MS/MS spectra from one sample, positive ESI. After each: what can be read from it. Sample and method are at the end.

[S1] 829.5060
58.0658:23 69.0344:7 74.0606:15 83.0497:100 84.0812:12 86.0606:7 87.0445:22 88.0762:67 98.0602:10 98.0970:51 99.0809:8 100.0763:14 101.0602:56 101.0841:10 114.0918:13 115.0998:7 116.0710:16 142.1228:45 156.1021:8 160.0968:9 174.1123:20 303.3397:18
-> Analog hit: Spiramycin | COC1C(O)CC(=O)OC(C)CC=CC=CC(OC2CCC(N(C)C)C(C)O2)C(C)CC(CC=O)C1OC1OC(C)C(OC2CC(C)(O)C(O)C(C)O2)C(N(C)C)C1O | [M+H]+ | delta -14.0157 | -CH2. So [M+H]+ of C42H72N2O14. Most simply one CH2 fewer (demethylated form or lower homolog), position undetermined. Treat the relationship as a lead only. Observed at 229 s.
Assigned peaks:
- 174.1123: C8H16NO3+
- 160.0968: C7H14NO3+
- 156.1021: C8H14NO2+
- 142.1228: C8H16NO+
- 116.0710: C5H10NO2+
- 114.0918: C6H12NO+
- 101.0602: C5H9O2+
- 100.0763: C5H10NO+
- 99.0809: C6H11O+
- 98.0970: C6H12N+
- 98.0602: C5H8NO+
- 88.0762: C4H10NO+
- 87.0445: C4H7O2+
- 86.0606: C4H8NO+
- 84.0812: C5H10N+
- 83.0497: C5H7O+
- 74.0606: C3H8NO+
- 69.0344: C4H5O+
- 58.0658: C3H8N+

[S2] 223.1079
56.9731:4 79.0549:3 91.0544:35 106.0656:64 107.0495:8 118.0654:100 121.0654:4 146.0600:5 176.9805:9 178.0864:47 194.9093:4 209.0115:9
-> Likely formula C11H14N2O3 ([M+H]+, ion C11H15N2O3+). Class: Carboxylic acids and derivatives. Observed at 180 s.
Assigned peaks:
- 178.0864: C10H12NO2+ (loss of CH3NO)
- 146.0600: C9H8NO+ (loss of C2H7NO2)
- 121.0654: C8H9O+
- 118.0654: C8H8N+
- 107.0495: C7H7O+
- 106.0656: C7H8N+
- 91.0544: C7H7+

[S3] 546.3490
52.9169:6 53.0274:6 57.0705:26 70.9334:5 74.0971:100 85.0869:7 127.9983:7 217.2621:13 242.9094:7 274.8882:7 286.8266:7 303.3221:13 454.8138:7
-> Unassigned. Observed at 206 s.

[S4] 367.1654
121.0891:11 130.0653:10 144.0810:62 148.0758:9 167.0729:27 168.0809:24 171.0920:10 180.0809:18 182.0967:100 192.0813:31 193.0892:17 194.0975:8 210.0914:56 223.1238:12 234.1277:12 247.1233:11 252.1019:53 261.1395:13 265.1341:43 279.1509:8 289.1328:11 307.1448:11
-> Likely formula C21H22N2O4 ([M+H]+, ion C21H23N2O4+). Observed at 216 s.
Assigned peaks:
- 307.1448: C19H19N2O2+ (loss of C2H4O2)
- 265.1341: C17H17N2O+
- 261.1395: C18H17N2+
- 252.1019: C16H14NO2+
- 247.1233: C17H15N2+
- 234.1277: C17H16N+
- 223.1238: C15H15N2+
- 210.0914: C14H12NO+
- 194.0975: C14H12N+
- 193.0892: C14H11N+•
- 192.0813: C14H10N+
- 182.0967: C13H12N+
- 180.0809: C13H10N+
- 171.0920: C11H11N2+
- 168.0809: C12H10N+
- 167.0729: C12H9N+•
- 148.0758: C9H10NO+
- 144.0810: C10H10N+
- 130.0653: C9H8N+
- 121.0891: C8H11N+•

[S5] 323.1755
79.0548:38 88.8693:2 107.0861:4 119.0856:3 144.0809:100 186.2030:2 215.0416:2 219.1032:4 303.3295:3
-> Ion formula C20H23N2O2+; adduct and structure open. Observed at 214 s.
Assigned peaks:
- 144.0809: C10H10N+
- 79.0548: C6H7+

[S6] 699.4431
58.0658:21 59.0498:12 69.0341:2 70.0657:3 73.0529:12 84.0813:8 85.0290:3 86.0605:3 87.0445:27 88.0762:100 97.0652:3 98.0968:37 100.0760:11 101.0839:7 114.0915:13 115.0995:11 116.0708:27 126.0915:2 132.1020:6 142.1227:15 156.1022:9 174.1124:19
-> [M+H]+ of C36H62N2O11; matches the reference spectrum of COC1C(O)CC(=O)OC(C)CC=CC=CC(OC2CCC(N(C)C)C(C)O2)C(C)CC(CC=O)C1OC1OC(C)C(O)C(N(C)C)C1O. Observed at 232 s.
Assigned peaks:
- 174.1124: C8H16NO3+ from *C1OC(C)C(O)C(N(C)C)C1O
- 156.1022: C8H14NO2+
- 142.1227: C8H16NO+ from *C1CCC(N(C)C)C(C)O1
- 132.1020: C6H14NO2+
- 116.0708: C5H10NO2+
- 114.0915: C6H12NO+
- 100.0760: C5H10NO+
- 98.0968: C6H12N+
- 97.0652: C6H9O+
- 88.0762: C4H10NO+
- 87.0445: C4H7O2+
- 86.0605: C4H8NO+
- 85.0290: C4H5O2+
- 84.0813: C5H10N+
- 70.0657: C4H8N+
- 59.0498: C3H7O+
- 58.0658: C3H8N+

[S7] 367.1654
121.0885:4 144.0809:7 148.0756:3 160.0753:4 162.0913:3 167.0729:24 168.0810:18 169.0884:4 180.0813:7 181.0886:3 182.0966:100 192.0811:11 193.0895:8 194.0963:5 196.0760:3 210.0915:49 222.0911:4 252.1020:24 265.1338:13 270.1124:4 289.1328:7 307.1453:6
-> Likely formula C21H22N2O4 ([M+H]+, ion C21H23N2O4+). Observed at 183 s.
Assigned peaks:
- 307.1453: C19H19N2O2+ (loss of C2H4O2)
- 265.1338: C17H17N2O+
- 252.1020: C16H14NO2+
- 222.0911: C15H12NO+
- 210.0915: C14H12NO+
- 194.0963: C14H12N+
- 192.0811: C14H10N+
- 182.0966: C13H12N+
- 180.0813: C13H10N+
- 168.0810: C12H10N+
- 167.0729: C12H9N+•
- 144.0809: C10H10N+

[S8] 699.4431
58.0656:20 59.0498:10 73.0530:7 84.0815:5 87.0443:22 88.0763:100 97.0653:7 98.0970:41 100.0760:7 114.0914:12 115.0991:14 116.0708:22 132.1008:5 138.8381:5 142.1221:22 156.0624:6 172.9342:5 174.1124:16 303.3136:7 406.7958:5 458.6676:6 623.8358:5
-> [M+H]+ of C36H62N2O11; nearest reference COC1C(O)CC(=O)OC(C)CC=CC=CC(OC2CCC(N(C)C)C(C)O2)C(C)CC(CC=O)C1OC1OC(C)C(O)C(N(C)C)C1O, or a close isomer. Observed at 207 s.
Assigned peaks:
- 174.1124: C8H16NO3+
- 142.1221: C8H16NO+
- 116.0708: C5H10NO2+
- 114.0914: C6H12NO+
- 100.0760: C5H10NO+
- 98.0970: C6H12N+
- 97.0653: C6H9O+
- 88.0763: C4H10NO+
- 87.0443: C4H7O2+
- 84.0815: C5H10N+
- 59.0498: C3H7O+
- 58.0656: C3H8N+

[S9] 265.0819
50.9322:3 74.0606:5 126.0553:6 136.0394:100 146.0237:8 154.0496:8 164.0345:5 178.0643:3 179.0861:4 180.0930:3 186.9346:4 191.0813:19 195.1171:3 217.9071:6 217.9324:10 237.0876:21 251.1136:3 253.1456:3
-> Ion formula C12H13N2O5+; adduct and structure open. Observed at 193 s.
Assigned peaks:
- 237.0876: C11H13N2O4+ (loss of CO)
- 191.0813: C10H11N2O2+ (loss of C2H2O3)
- 164.0345: C8H6NO3+
- 154.0496: C7H8NO3+
- 136.0394: C7H6NO2+
- 126.0553: C6H8NO2+
- 74.0606: C3H8NO+
Candidates, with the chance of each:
- CC1OC(=O)C1NC(=O)c1cccc(NC=O)c1O as [M+H]+ (in silico) 0.07
- Streptomyceamide B, CC1OC(=O)c2cccc(NC=O)c2OC(=O)C1N as [M+H]+ 0.07
- N-(3-formamido-2-hydroxybenzoyl)-l-threonine, CC(O)C(NC(=O)c1cccc(NC=O)c1O)C(=O)O as [M+H-H2O]+ 0.06
- CC1OC(c2cccc(NC=O)c2O)=NC1C(=O)O as [M+H]+ (in silico) 0.06
- not listed 0.74

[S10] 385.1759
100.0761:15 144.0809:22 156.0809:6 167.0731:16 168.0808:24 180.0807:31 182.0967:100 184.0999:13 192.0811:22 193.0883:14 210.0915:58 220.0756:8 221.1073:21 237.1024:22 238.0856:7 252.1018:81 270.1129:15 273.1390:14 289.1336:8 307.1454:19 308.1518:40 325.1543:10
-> Ion formula C21H25N2O5+; adduct and structure open. Observed at 183 s.
Assigned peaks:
- 325.1543: C19H21N2O3+ (loss of C2H4O2)
- 308.1518: C19H20N2O2+•
- 307.1454: C19H19N2O2+ (loss of C2H6O3)
- 289.1336: C19H17N2O+ (loss of C2H8O4)
- 273.1390: C19H17N2+
- 270.1129: C16H16NO3+
- 252.1018: C16H14NO2+
- 237.1024: C15H13N2O+
- 221.1073: C15H13N2+
- 220.0756: C15H10NO+
- 210.0915: C14H12NO+
- 193.0883: C14H11N+•
- 192.0811: C14H10N+
- 182.0967: C13H12N+
- 180.0807: C13H10N+
- 168.0808: C12H10N+
- 167.0731: C12H9N+•
- 156.0809: C11H10N+
- 144.0809: C10H10N+
- 100.0761: C5H10NO+

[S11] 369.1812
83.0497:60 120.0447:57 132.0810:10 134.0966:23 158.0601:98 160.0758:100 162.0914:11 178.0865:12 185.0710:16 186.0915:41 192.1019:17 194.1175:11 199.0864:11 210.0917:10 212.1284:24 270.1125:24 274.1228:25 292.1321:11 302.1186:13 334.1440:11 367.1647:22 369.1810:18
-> Likely formula C21H24N2O4 ([M+H]+, ion C21H25N2O4+). Observed at 168 s.
Assigned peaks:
- 369.1810: C21H25N2O4+ (precursor)
- 334.1440: C21H20NO3+ (loss of H2O + NH3)
- 302.1186: C20H16NO2+ (loss of CH9NO2)
- 274.1228: C19H16NO+ (loss of C2H9NO3)
- 270.1125: C16H16NO3+ (loss of C5H9NO)
- 212.1284: C11H18NO3+
- 210.0917: C14H12NO+
- 199.0864: C12H11N2O+
- 194.1175: C11H16NO2+
- 192.1019: C11H14NO2+
- 186.0915: C12H12NO+
- 185.0710: C11H9N2O+
- 178.0865: C10H12NO2+
- 162.0914: C10H12NO+
- 160.0758: C10H10NO+
- 158.0601: C10H8NO+
- 134.0966: C9H12N+
- 132.0810: C9H10N+
- 120.0447: C7H6NO+
- 83.0497: C5H7O+
Candidates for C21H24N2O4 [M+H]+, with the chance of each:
- COC(=O)C1C(O)CCC2CN3Cc4c([nH]c5ccccc5c4=O)C3CC21 0.35
- COC(=O)C1=COC(C)C2CN3CCC4(Nc5ccccc5C4=O)C3CC12 0.04
- not listed 0.61

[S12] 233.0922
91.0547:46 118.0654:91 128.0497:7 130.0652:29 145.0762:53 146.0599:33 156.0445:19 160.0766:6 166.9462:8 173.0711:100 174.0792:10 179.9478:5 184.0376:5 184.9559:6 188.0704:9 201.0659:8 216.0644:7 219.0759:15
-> Ion formula C12H13N2O3+; adduct and structure open. Class: Carboxylic acids and derivatives. Observed at 179 s.
Assigned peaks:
- 219.0759: C11H11N2O3+ (loss of CH2)
- 201.0659: C11H9N2O2+ (loss of CH4O)
- 188.0704: C11H10NO2+ (loss of CH3NO)
- 173.0711: C10H9N2O+ (loss of C2H4O2)
- 160.0766: C10H10NO+ (loss of C2H3NO2)
- 156.0445: C10H6NO+ (loss of C2H7NO2)
- 146.0599: C9H8NO+ (loss of C3H5NO2)
- 145.0762: C9H9N2+ (loss of C3H4O3)
- 130.0652: C9H8N+
- 128.0497: C9H6N+
- 118.0654: C8H8N+
- 91.0547: C7H7+

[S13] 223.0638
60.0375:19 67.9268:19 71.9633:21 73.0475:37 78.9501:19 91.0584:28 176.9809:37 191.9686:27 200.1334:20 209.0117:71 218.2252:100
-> Unknown. Observed at 169 s.

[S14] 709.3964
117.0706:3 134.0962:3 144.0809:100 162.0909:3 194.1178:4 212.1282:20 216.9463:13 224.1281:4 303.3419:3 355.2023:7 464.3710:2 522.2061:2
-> Ion formula C42H53N4O6+; adduct and structure open. Observed at 219 s.
Assigned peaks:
- 355.2023: C21H27N2O3+
- 224.1281: C12H18NO3+
- 212.1282: C11H18NO3+
- 194.1178: C11H16NO2+
- 144.0809: C10H10N+
Candidates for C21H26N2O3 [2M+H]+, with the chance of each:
- Yohimbine, COC(=O)C1C(O)CCC2CN3CCc4c([nH]c5ccccc45)C3CC21 0.30
- C=CC1CN2CCc3c([nH]c4ccccc34)C2CC1C(CO)C(=O)OC 0.16
- not listed 0.54

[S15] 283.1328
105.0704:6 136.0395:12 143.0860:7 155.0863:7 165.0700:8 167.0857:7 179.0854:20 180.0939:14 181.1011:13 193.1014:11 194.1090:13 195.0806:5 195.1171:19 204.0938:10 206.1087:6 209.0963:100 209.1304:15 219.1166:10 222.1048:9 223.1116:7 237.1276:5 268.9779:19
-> Ion formula C18H19O3+; adduct and structure open. Observed at 198 s.
Assigned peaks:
- 237.1276: C17H17O+ (loss of CH2O2)
- 223.1116: C16H15O+ (loss of C2H4O2)
- 219.1166: C17H15+ (loss of CH2O2 + H2O)
- 209.0963: C15H13O+ (loss of C3H6O2)
- 195.1171: C15H15+ (loss of C3H4O3)
- 195.0806: C14H11O+ (loss of C4H8O2)
- 194.1090: C15H14+•
- 193.1014: C15H13+ (loss of C3H6O3)
- 181.1011: C14H13+
- 180.0939: C14H12+•
- 179.0854: C14H11+
- 167.0857: C13H11+
- 165.0700: C13H9+
- 155.0863: C12H11+
- 143.0860: C11H11+
- 105.0704: C8H9+

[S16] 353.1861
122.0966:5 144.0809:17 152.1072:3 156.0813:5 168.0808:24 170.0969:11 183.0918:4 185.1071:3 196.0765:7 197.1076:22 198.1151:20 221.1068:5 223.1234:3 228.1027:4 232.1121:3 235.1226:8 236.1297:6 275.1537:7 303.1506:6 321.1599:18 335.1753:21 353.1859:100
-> Likely formula C21H24N2O3 ([M+H]+, ion C21H25N2O3+). Observed at 216 s.
Assigned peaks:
- 353.1859: C21H25N2O3+ (precursor)
- 335.1753: C21H23N2O2+ (loss of H2O)
- 321.1599: C20H21N2O2+ (loss of CH4O)
- 303.1506: C20H19N2O+ (loss of CH6O2)
- 235.1226: C16H15N2+
- 232.1121: C17H14N+
- 228.1027: C14H14NO2+
- 223.1234: C15H15N2+
- 221.1068: C15H13N2+
- 198.1151: C13H14N2+•
- 197.1076: C13H13N2+
- 196.0765: C13H10NO+
- 185.1071: C12H13N2+
- 183.0918: C12H11N2+
- 170.0969: C12H12N+
- 168.0808: C12H10N+
- 156.0813: C11H10N+
- 152.1072: C9H14NO+
- 144.0809: C10H10N+
- 122.0966: C8H12N+
Candidates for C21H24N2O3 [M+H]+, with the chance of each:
- COC(=O)C1C(O)CCC2CN3CCc4c([nH]c5ccccc45)C3=CC21 0.24
- not listed 0.76

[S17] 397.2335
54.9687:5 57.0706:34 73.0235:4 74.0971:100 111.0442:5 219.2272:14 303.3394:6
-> Unknown. Observed at 181 s.

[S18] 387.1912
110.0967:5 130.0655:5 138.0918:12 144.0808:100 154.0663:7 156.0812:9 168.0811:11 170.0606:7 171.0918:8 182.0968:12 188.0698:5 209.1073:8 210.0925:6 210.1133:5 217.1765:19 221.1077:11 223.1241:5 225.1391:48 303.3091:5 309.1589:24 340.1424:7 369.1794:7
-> Likely formula C21H26N2O5 ([M+H]+, ion C21H27N2O5+). Observed at 220 s.
Assigned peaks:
- 225.1391: C15H17N2+
- 223.1241: C15H15N2+
- 221.1077: C15H13N2+
- 210.1133: C11H16NO3+
- 210.0925: C14H12NO+
- 209.1073: C14H13N2+
- 182.0968: C13H12N+
- 171.0918: C11H11N2+
- 170.0606: C11H8NO+
- 168.0811: C12H10N+
- 156.0812: C11H10N+
- 154.0663: C11H8N+
- 144.0808: C10H10N+
- 138.0918: C8H12NO+
- 130.0655: C9H8N+
- 110.0967: C7H12N+
Candidates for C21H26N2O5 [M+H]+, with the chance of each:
- COC(=O)C1(O)C(O)C23CCC14Nc1ccccc1C41CCN(CCC2O)C31 (in silico) 0.12
- CCC12C3OC3CN3CCC4(c5ccccc5NC4C(O)(C(=O)OC)C1O)C32 (in silico) 0.03
- not listed 0.85

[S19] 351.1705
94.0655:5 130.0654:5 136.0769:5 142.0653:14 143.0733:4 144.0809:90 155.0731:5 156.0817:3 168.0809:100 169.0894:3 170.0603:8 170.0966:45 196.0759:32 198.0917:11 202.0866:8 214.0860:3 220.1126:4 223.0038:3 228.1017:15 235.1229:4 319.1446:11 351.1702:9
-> Likely formula C21H22N2O3 ([M+H]+, ion C21H23N2O3+). Observed at 227 s.
Assigned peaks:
- 351.1702: C21H23N2O3+ (precursor)
- 319.1446: C20H19N2O2+ (loss of CH4O)
- 228.1017: C14H14NO2+
- 220.1126: C16H14N+
- 202.0866: C12H12NO2+
- 198.0917: C13H12NO+
- 196.0759: C13H10NO+
- 170.0966: C12H12N+
- 170.0603: C11H8NO+
- 168.0809: C12H10N+
- 144.0809: C10H10N+
- 142.0653: C10H8N+
- 136.0769: C8H10NO+
- 130.0654: C9H8N+
- 94.0655: C6H8N+
Candidates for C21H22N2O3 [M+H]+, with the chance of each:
- CCC12C=CC(=O)N3CCC4(C(=C(C(=O)OC)C1)Nc1ccccc14)C32 0.16
- COC(=O)C1=C2Nc3ccccc3C23CCN2CC(=O)C=C(C)C(C1)C23 0.05
- not listed 0.79

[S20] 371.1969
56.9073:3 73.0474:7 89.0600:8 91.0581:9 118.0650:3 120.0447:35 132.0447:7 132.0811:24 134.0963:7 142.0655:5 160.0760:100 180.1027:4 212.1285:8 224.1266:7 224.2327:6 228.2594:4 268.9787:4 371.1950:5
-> Likely formula C21H26N2O4 ([M+H]+, ion C21H27N2O4+). Observed at 175 s.
Assigned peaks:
- 371.1950: C21H27N2O4+ (precursor)
- 212.1285: C11H18NO3+
- 160.0760: C10H10NO+
- 142.0655: C10H8N+
- 134.0963: C9H12N+
- 132.0811: C9H10N+
- 132.0447: C8H6NO+
- 120.0447: C7H6NO+
Candidates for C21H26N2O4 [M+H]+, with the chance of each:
- COC(=O)C1C(O)CCC2CN3CCC4(O)C(=Nc5ccccc54)C3CC21 0.17
- COC(=O)C1C(O)CCC2CN3CCC4(Nc5ccccc5C4=O)C3CC21 0.11
- CCC1CN2CCC3(O)C(=Nc4ccccc43)C2CC1C(=COC)C(=O)O 0.06
- COC(=O)C1C(O)CCC2CN3CCc4c(n(O)c5ccccc45)C3CC21 0.03
- not listed 0.63

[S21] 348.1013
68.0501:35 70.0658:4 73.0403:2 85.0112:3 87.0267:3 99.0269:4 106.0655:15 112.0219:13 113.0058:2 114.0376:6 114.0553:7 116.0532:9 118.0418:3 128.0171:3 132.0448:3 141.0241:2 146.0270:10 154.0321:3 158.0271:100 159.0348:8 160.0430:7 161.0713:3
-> Likely formula C16H17N3O4S ([M+H]+, ion C16H18N3O4S+). Class: Lactams. Observed at 207 s.
Assigned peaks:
- 160.0430: C6H10NO2S+
- 158.0271: C6H8NO2S+
- 146.0270: C5H8NO2S+
- 116.0532: C5H10NS+
- 114.0553: C5H8NO2+
- 114.0376: C5H8NS+
- 112.0219: C5H6NS+
- 106.0655: C7H8N+
- 99.0269: C5H7S+
- 68.0501: C4H6N+

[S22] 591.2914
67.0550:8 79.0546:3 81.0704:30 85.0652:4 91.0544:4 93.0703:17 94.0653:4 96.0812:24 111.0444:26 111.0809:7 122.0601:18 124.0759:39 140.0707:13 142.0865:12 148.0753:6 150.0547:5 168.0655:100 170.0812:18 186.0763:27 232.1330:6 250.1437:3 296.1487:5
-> Ion formula C30H43N2O10+; adduct and structure open. Observed at 198 s.
Assigned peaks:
- 232.1330: C14H18NO2+
- 186.0763: C8H12NO4+
- 170.0812: C8H12NO3+
- 168.0655: C8H10NO3+
- 150.0547: C8H8NO2+
- 148.0753: C9H10NO+
- 142.0865: C7H12NO2+
- 140.0707: C7H10NO2+
- 124.0759: C7H10NO+
- 122.0601: C7H8NO+
- 111.0809: C7H11O+
- 111.0444: C6H7O2+
- 96.0812: C6H10N+
- 94.0653: C6H8N+
- 93.0703: C7H9+
- 91.0544: C7H7+
- 85.0652: C5H9O+
- 81.0704: C6H9+
- 67.0550: C5H7+
Candidates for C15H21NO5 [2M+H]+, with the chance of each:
- CC12OC(=O)C1(C(O)C1C=CCCC1)NC(=O)C2CCO 0.30
- CC12OCCC1C(=O)NC2(C(=O)O)C(O)C1C=CCCC1 0.19
- not listed 0.51

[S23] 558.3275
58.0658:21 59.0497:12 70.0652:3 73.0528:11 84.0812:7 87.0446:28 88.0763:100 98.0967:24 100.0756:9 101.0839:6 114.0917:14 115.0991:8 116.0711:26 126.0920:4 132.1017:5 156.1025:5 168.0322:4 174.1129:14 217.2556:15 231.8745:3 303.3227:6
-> Likely formula C28H47NO10 ([M+H]+, ion C28H48NO10+). Class: Organooxygen compounds. Observed at 229 s.
Assigned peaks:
- 174.1129: C8H16NO3+
- 156.1025: C8H14NO2+
- 132.1017: C6H14NO2+
- 126.0920: C7H12NO+
- 116.0711: C5H10NO2+
- 114.0917: C6H12NO+
- 100.0756: C5H10NO+
- 98.0967: C6H12N+
- 88.0763: C4H10NO+
- 87.0446: C4H7O2+
- 84.0812: C5H10N+
- 59.0497: C3H7O+
- 58.0658: C3H8N+

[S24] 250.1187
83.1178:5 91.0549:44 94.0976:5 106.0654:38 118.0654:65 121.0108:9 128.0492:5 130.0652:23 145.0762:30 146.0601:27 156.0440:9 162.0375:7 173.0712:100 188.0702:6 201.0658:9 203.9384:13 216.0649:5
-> Ion formula C12H16N3O3+; adduct and structure open. Observed at 179 s.
Assigned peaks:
- 201.0658: C11H9N2O2+ (loss of CH7NO)
- 188.0702: C11H10NO2+ (loss of CH6N2O)
- 173.0712: C10H9N2O+ (loss of C2H7NO2)
- 156.0440: C10H6NO+ (loss of C2H10N2O2)
- 146.0601: C9H8NO+
- 145.0762: C9H9N2+
- 130.0652: C9H8N+
- 128.0492: C9H6N+
- 118.0654: C8H8N+
- 106.0654: C7H8N+
- 91.0549: C7H7+

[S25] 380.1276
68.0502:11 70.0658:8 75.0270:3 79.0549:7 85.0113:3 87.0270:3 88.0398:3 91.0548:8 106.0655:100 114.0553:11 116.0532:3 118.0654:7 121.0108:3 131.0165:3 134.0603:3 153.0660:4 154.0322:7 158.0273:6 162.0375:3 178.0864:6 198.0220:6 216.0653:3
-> Likely formula C17H21N3O5S ([M+H]+, ion C17H22N3O5S+). Class: Carboxylic acids and derivatives. Observed at 181 s.
Assigned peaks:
- 198.0220: C8H8NO3S+
- 178.0864: C10H12NO2+
- 158.0273: C6H8NO2S+
- 154.0322: C7H8NOS+
- 118.0654: C8H8N+
- 114.0553: C5H8NO2+
- 106.0655: C7H8N+
- 91.0548: C7H7+
- 79.0549: C6H7+
- 70.0658: C4H8N+
- 68.0502: C4H6N+
Candidates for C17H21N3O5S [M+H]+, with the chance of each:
- COC(=O)C(NC(=O)C(N)c1ccccc1)C1NC(C(=O)O)=C(C)CS1 (in silico) 0.07
- COC1(NC(=O)C(N)c2ccccc2)C(=O)N2C(C(=O)O)C(C)(C)SC21 0.06
- not listed 0.87

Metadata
MS platform: Q Exactive HF
Preparation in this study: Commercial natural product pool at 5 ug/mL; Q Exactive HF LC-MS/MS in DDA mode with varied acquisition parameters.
Material: commercial natural products pool
Method: DDA, NCE 50
Dose: 5 ug/mL
Dataset: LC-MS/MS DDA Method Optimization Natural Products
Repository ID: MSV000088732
